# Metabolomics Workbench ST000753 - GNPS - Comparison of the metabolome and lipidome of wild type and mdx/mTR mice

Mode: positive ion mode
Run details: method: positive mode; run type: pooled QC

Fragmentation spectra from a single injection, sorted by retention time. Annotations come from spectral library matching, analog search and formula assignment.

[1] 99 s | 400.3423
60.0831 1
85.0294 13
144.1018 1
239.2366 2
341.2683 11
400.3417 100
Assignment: C23H46NO4, seen as [M]+: CAR 16:0.
Peak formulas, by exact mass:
  400.3417 precursor
  341.2683 C20H37O4+ (loss of C3H9N)
  239.2366 C16H31O+
  144.1018 C7H14NO2+

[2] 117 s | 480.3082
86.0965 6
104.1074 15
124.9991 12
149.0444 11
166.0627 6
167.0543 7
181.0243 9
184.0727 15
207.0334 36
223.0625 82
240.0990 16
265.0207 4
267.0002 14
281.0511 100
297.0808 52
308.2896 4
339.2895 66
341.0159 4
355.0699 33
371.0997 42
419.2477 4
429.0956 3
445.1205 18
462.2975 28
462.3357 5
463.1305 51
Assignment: The ion is best explained as C23H47NO7P+.
Peak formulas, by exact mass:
  462.2975 C23H45NO6P+ (loss of H2O)
  339.2895 C21H39O3+
  240.0990 C8H19NO5P+
  184.0727 C5H15NO4P+
  166.0627 C5H13NO3P+
  124.9991 C2H6O4P+
  104.1074 C5H14NO+
  86.0965 C5H12N+

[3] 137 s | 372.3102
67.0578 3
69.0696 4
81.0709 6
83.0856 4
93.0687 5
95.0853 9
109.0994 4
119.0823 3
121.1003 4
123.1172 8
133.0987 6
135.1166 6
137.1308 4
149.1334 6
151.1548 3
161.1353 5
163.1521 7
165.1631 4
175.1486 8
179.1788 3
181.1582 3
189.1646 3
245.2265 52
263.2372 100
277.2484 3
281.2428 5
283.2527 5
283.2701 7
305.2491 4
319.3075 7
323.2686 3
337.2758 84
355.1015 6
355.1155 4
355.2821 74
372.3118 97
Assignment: Lipid MG 18:2 (C21H38O4, [M+NH4]+); chains and positions are not fixed. (p = 0.95).
Peak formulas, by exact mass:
  372.3118 precursor
  355.2821 C21H39O4+ (loss of NH3)
  305.2491 C20H33O2+ (loss of CH9NO2)
  263.2372 C18H31O+
  245.2265 C18H29+
  175.1486 C13H19+
  165.1631 C12H21+
  135.1166 C10H15+
  123.1172 C9H15+
  121.1003 C9H13+
  95.0853 C7H11+
  83.0856 C6H11+

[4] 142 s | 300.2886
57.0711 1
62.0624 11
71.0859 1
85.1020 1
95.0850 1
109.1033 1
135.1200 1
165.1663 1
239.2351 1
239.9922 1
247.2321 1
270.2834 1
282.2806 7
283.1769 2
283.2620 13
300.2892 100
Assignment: C18H38NO2+; most likely C18H37NO2 as [M+H]+. No structure assigned. (p = 0.99).
Ranked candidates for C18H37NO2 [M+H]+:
  Palmitoylethanolamide, CCCCCCCCCCCCCCCC(=O)NCCO (0.30)
  2-aminoethyl hexadecanoate, CCCCCCCCCCCCCCCC(=O)OCCN (0.05)
  something else (0.65)
Peak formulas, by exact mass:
  300.2892 precursor
  283.2620 C18H35O2+ (loss of NH3)
  282.2806 C18H36NO+ (loss of H2O)
  95.0850 C7H11+
  85.1020 C6H13+
  71.0859 C5H11+

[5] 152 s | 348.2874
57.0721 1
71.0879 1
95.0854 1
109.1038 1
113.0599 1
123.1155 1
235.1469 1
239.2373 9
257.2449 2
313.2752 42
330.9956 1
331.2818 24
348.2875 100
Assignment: The ion is C20H39NNaO2+. Another ion of the same compound would help confirm this. (p = 0.95).
Peak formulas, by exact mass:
  348.2875 precursor
  239.2373 C16H31O+

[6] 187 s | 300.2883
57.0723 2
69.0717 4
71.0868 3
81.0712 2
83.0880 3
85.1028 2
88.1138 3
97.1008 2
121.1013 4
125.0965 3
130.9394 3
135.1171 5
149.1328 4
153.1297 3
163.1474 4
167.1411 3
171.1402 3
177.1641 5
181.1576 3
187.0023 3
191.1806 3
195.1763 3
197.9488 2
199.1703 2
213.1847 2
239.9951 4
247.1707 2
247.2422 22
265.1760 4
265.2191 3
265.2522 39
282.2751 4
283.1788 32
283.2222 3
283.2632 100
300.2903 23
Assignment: The ion is C18H38NO2+. (p = 1.00).
Peak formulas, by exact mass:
  300.2903 precursor
  283.2632 C18H35O2+ (loss of NH3)
  265.2522 C18H33O+ (loss of H2O + NH3)
  247.2422 C18H31+ (loss of 2 H2O + NH3)
  135.1171 C10H15+
  121.1013 C9H13+

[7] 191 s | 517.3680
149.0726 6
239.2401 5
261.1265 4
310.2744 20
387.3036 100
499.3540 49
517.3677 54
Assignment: C27H53N2O5S+; most likely C27H52N2O5S as [M+H]+. No structure assigned. (p = 0.95).
Ranked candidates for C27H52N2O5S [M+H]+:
  CCCCCCCCCCCCCCCC(=O)SCCNC(=O)CCNC(=O)C(O)C(C)(C)CO (in silico) (0.17)
  something else (0.83)
Peak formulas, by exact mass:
  517.3677 precursor
  499.3540 C27H51N2O4S+ (loss of H2O)
  387.3036 C21H43N2O2S+
  310.2744 C19H36NO2+

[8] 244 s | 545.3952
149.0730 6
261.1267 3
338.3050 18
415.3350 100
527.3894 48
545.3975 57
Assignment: C29H57N2O5S+; most likely C29H56N2O5S as [M+H]+. No structure assigned. (p = 0.94).
Ranked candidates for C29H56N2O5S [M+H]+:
  CCCCCCCCCCCCCCCCCC(=O)SCCNC(=O)CCNC(=O)C(O)C(C)(C)CO (in silico) (0.17)
  something else (0.83)
Peak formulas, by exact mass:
  545.3975 precursor
  527.3894 C29H55N2O4S+ (loss of H2O)
  415.3350 C23H47N2O2S+
  338.3050 C21H40NO2+

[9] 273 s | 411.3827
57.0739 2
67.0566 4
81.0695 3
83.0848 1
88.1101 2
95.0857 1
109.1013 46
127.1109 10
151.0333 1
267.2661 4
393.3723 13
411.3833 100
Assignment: The ion is C26H51O3+. (p = 1.00).
Peak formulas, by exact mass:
  411.3833 precursor
  393.3723 C26H49O2+ (loss of H2O)
  127.1109 C8H15O+
  109.1013 C8H13+
  81.0695 C6H9+

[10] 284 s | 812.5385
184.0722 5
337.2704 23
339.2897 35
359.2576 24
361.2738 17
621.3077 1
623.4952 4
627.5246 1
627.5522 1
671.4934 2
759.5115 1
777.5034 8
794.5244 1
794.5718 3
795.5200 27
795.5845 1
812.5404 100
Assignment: Best ion formula, uncertain: C44H79NO10P+.
Peak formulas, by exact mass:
  812.5404 precursor
  795.5200 C44H76O10P+ (loss of NH3)
  777.5034 C44H74O9P+ (loss of H2O + NH3)
  361.2738 C23H37O3+
  359.2576 C23H35O3+
  339.2897 C21H39O3+
  184.0722 C5H15NO4P+

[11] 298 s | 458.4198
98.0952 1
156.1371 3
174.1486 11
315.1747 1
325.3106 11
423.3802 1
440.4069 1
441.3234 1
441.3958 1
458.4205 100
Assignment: The ion is C27H56NO4+. (p = 0.99).
Peak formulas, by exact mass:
  458.4205 precursor
  441.3958 C27H53O4+ (loss of NH3)
  440.4069 C27H54NO3+ (loss of H2O)
  325.3106 C21H41O2+
  174.1486 C9H20NO2+

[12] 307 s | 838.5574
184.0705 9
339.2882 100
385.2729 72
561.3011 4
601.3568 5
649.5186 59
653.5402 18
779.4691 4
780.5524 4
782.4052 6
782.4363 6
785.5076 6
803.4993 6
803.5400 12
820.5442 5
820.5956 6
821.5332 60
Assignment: [M+NH4]+ of PG 40:7, C46H77O10P (rule-based lipid annotation).
Peak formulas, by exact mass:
  821.5332 C46H78O10P+ (loss of NH3)
  820.5442 C46H79NO9P+ (loss of H2O)
  785.5076 C46H74O8P+ (loss of 2 H2O + NH3)
  780.5524 C44H79NO8P+ (loss of C2H2O2)
  339.2882 C21H39O3+

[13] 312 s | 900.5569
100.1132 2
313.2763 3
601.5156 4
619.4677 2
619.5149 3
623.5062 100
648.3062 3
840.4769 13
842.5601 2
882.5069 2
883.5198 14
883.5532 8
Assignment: The ion is C47H83NO13P+. (p = 1.00).
Peak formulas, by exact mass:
  840.4769 C44H73O13P+•

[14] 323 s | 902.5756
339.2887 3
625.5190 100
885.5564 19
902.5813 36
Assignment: Level 3: PI 38:5 | C47H81O13P | [M+NH4]+.

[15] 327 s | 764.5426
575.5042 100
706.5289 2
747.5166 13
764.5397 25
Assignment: C40H79NO10P+; most likely C40H75O10P as [M+NH4]+. No structure assigned. (p = 0.94).
Peak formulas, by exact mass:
  764.5397 precursor
  747.5166 C40H76O10P+ (loss of NH3)
  575.5042 C37H67O4+

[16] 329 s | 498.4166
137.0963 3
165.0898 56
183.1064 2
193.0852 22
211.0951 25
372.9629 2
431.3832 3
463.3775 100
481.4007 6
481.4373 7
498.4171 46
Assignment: C29H56NO5+; most likely C29H52O5 as [M+NH4]+. No structure assigned. (p = 0.97).
Peak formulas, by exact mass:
  498.4171 precursor
  463.3775 C29H51O4+ (loss of H2O + NH3)
  211.0951 C11H15O4+
  193.0852 C11H13O3+

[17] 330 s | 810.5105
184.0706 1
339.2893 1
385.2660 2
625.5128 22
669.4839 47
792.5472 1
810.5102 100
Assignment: phosphatidylethanolamine; PE 42:11; C47H72NO8P; [M+H]+.

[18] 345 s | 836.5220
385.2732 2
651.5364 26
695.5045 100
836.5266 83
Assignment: PE 44:12, C49H74NO8P, [M+H]+; phosphatidylethanolamine by its class-specific fragments.
Peak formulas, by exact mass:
  836.5266 precursor
  695.5045 C47H67O4+
  651.5364 C43H71O4+
